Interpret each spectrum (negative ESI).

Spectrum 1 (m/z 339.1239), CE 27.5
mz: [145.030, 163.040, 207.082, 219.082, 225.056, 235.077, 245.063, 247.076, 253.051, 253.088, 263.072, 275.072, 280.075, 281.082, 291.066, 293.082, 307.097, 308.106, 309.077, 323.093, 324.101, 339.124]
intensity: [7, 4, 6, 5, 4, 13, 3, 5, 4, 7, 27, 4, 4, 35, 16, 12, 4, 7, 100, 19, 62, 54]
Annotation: C20H19O5-; most likely C20H20O5 as [M-H]-. No structure assigned.
Peak assignments: 339.124: precursor; 324.101: C19H16O5-•; 323.093: C19H15O5- loss of CH4; 309.077: C18H13O5- loss of C2H6; 293.082: C18H13O4- loss of C2H6O; 291.066: C18H11O4- loss of C2H8O; 281.082: C17H13O4- loss of C3H6O; 263.072: C17H11O3- loss of C3H8O2; 253.088: C16H13O3- loss of C4H6O2; 247.076: C17H11O2- loss of C3H8O3; 235.077: C16H11O2-; 219.082: C16H11O-; 207.082: C15H11O-; 163.040: C9H7O3-; 145.030: C9H5O2-

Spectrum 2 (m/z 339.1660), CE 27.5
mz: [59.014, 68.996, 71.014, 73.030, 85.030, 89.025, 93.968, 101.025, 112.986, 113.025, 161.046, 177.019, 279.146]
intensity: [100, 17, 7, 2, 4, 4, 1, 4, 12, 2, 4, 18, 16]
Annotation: C14H27O9-; most likely C12H24O7 as [M+CH3COO]-. No structure assigned.
Peak assignments: 279.146: C12H23O7- loss of C2H4O2; 177.019: C9H5O4-; 161.046: C6H9O5-; 71.014: C3H3O2-; 59.014: C2H3O2-

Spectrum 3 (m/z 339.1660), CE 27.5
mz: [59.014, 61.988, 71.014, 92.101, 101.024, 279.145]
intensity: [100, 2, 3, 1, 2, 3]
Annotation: C14H27O9-; most likely C12H24O7 as [M+CH3COO]-. No structure assigned.
Peak assignments: 59.014: C2H3O2-

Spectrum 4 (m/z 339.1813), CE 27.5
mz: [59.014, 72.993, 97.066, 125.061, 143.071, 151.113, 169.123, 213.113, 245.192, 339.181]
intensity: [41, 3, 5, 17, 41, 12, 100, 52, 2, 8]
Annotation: C18H27O6-; most likely C18H28O6 as [M-H]-. No structure assigned.
Peak assignments: 339.181: precursor; 213.113: C11H17O4-; 169.123: C10H17O2-; 151.113: C10H15O-; 143.071: C7H11O3-; 125.061: C7H9O2-; 97.066: C6H9O-; 59.014: C2H3O2-

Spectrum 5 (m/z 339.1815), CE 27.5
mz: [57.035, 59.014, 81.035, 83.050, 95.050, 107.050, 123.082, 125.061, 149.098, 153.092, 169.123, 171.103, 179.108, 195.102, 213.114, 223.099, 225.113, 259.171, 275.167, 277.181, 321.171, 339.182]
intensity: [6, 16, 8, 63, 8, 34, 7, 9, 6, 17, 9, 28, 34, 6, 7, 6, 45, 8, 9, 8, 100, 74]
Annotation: C18H27O6-; most likely C18H28O6 as [M-H]-. No structure assigned.
Peak assignments: 339.182: precursor; 321.171: C18H25O5- loss of H2O; 277.181: C17H25O3- loss of CH2O3; 259.171: C17H23O2- loss of CH4O4; 225.113: C12H17O4-; 223.099: C12H15O4-; 213.114: C11H17O4-; 195.102: C11H15O3-; 179.108: C11H15O2-; 171.103: C9H15O3-; 169.123: C10H17O2-; 153.092: C9H13O2-; 149.098: C10H13O-; 125.061: C7H9O2-; 123.082: C8H11O-; 107.050: C7H7O-; 95.050: C6H7O-; 83.050: C5H7O-; 81.035: C5H5O-; 59.014: C2H3O2-; 57.035: C3H5O-

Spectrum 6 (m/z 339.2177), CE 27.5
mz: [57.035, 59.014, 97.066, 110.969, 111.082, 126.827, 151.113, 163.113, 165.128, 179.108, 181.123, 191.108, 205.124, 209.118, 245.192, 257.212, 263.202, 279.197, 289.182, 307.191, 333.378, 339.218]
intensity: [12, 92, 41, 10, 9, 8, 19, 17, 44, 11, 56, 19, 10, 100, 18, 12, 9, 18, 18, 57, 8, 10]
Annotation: Composition C19H31O5-; not identified further. Likely class: Fatty Acyls.
Peak assignments: 339.218: precursor; 307.191: C18H27O4- loss of CH4O; 289.182: C18H25O3- loss of CH6O2; 279.197: C17H27O3- loss of C2H4O2; 263.202: C17H27O2- loss of C2H4O3; 257.212: C15H29O3- loss of C4H2O2; 245.192: C17H25O- loss of C2H6O4; 209.118: C12H17O3-; 205.124: C13H17O2-; 191.108: C12H15O2-; 181.123: C11H17O2-; 179.108: C11H15O2-; 165.128: C11H17O-; 163.113: C11H15O-; 151.113: C10H15O-; 111.082: C7H11O-; 97.066: C6H9O-; 59.014: C2H3O2-; 57.035: C3H5O-

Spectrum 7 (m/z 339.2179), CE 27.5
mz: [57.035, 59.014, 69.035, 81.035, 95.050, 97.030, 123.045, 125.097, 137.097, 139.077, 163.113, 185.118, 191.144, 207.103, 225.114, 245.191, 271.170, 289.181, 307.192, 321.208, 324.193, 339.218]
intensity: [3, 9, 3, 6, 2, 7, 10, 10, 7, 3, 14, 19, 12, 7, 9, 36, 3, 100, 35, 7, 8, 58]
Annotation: C19H31O5-; most likely C19H32O5 as [M-H]-. No structure assigned. Likely class: Fatty Acyls.
Peak assignments: 339.218: precursor; 321.208: C19H29O4- loss of H2O; 307.192: C18H27O4- loss of CH4O; 289.181: C18H25O3- loss of CH6O2; 245.191: C17H25O- loss of C2H6O4; 225.114: C12H17O4-; 207.103: C12H15O3-; 191.144: C13H19O-; 185.118: C10H17O3-; 163.113: C11H15O-; 137.097: C9H13O-; 125.097: C8H13O-; 123.045: C7H7O2-; 97.030: C5H5O2-; 81.035: C5H5O-; 59.014: C2H3O2-
Candidates for C19H32O5 [M-H]-, with the chance of each: CCCCCC(C=CC1C(O)CC(=O)C1CCCCC(=O)O)OC, p=7%; CCC=CCC(O)C=CC(=O)C(CCCCCCCC(=O)O)OC (in silico), p=3%; other, p=90%

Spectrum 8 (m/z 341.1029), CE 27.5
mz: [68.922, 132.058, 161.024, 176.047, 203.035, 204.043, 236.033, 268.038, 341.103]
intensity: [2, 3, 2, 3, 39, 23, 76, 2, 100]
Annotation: C19H17O6-; most likely C19H18O6 as [M-H]-. No structure assigned.
Peak assignments: 341.103: precursor; 236.033: C11H8O6-•; 204.043: C11H8O4-•; 203.035: C11H7O4-
Candidates for C19H18O6 [M-H]-, with the chance of each: COc1ccc(CCc2cc(=O)c3cc(O)c(OC)cc3o2)cc1O, p=15%; Cc1c(O)c(C)c2occ(CC3=CC4(O)CC4(O)C=C3)c(=O)c2c1O, p=6%; COc1cc(CCc2cc(=O)c3cc(O)c(OC)cc3o2)ccc1O, p=4%; COc1ccc(CCc2cc(=O)c3cc(OC)c(O)cc3o2)cc1O, p=3%; other, p=72%

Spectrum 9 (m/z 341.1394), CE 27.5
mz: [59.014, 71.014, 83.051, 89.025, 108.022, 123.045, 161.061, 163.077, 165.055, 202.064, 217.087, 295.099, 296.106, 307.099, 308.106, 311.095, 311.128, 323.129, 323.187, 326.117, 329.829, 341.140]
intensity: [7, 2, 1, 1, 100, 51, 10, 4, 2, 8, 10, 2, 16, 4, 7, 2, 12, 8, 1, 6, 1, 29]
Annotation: C20H21O5-; most likely C20H22O5 as [M-H]-. No structure assigned.
Peak assignments: 341.140: precursor; 323.129: C20H19O4- loss of H2O; 311.128: C19H19O4- loss of CH2O; 307.099: C19H15O4- loss of CH6O; 296.106: C18H16O4-•; 217.087: C13H13O3-; 163.077: C10H11O2-; 161.061: C10H9O2-; 123.045: C7H7O2-; 108.022: C6H4O2-•; 59.014: C2H3O2-

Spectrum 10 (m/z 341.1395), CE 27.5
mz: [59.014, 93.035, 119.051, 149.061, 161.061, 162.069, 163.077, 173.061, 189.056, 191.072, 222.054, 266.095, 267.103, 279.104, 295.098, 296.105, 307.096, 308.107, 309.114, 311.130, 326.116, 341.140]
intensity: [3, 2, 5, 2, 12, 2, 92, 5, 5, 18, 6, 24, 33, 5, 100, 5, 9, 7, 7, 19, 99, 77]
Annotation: Composition C20H21O5-; not identified further.
Peak assignments: 341.140: precursor; 326.116: C19H18O5-•; 311.130: C19H19O4- loss of CH2O; 309.114: C19H17O4- loss of CH4O; 295.098: C18H15O4- loss of C2H6O; 279.104: C18H15O3- loss of C2H6O2; 267.103: C17H15O3- loss of C3H6O2; 266.095: C17H14O3-•; 191.072: C11H11O3-; 189.056: C11H9O3-; 173.061: C11H9O2-; 163.077: C10H11O2-; 161.061: C10H9O2-; 119.051: C8H7O-

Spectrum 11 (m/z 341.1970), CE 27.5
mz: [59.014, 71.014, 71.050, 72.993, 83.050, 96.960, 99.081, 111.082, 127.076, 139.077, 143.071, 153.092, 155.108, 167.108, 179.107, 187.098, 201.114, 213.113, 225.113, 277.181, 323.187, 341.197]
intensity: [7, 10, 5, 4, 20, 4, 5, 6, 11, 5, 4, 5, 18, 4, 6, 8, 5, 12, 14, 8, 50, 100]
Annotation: C18H29O6-; most likely C18H30O6 as [M-H]-. No structure assigned. Likely class: Fatty Acyls.
Peak assignments: 341.197: precursor; 323.187: C18H27O5- loss of H2O; 277.181: C17H25O3- loss of CH2O2 + H2O; 225.113: C12H17O4-; 213.113: C11H17O4-; 201.114: C10H17O4-; 187.098: C9H15O4-; 179.107: C11H15O2-; 167.108: C10H15O2-; 155.108: C9H15O2-; 153.092: C9H13O2-; 143.071: C7H11O3-; 139.077: C8H11O2-; 127.076: C7H11O2-; 111.082: C7H11O-; 99.081: C6H11O-; 83.050: C5H7O-; 72.993: C2HO3-; 71.050: C4H7O-; 71.014: C3H3O2-; 59.014: C2H3O2-

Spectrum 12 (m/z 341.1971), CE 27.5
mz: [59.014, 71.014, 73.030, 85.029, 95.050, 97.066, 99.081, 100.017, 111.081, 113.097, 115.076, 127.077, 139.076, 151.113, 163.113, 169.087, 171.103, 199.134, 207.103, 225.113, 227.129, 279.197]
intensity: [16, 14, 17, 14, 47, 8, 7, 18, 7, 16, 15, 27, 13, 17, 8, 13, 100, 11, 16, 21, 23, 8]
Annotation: C18H29O6-; most likely C18H30O6 as [M-H]-. No structure assigned.
Peak assignments: 279.197: C17H27O3- loss of CH2O3; 227.129: C12H19O4-; 225.113: C12H17O4-; 207.103: C12H15O3-; 199.134: C11H19O3-; 171.103: C9H15O3-; 169.087: C9H13O3-; 163.113: C11H15O-; 151.113: C10H15O-; 139.076: C8H11O2-; 127.077: C7H11O2-; 115.076: C6H11O2-; 113.097: C7H13O-; 111.081: C7H11O-; 99.081: C6H11O-; 97.066: C6H9O-; 95.050: C6H7O-; 85.029: C4H5O2-; 73.030: C3H5O2-; 71.014: C3H3O2-; 59.014: C2H3O2-

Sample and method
Organism listed for the study: Cycas revoluta
Instrument: Q Exactive
Dataset: Reference metabolome of Cycas revoluta, several tissues, redundant spectra removed
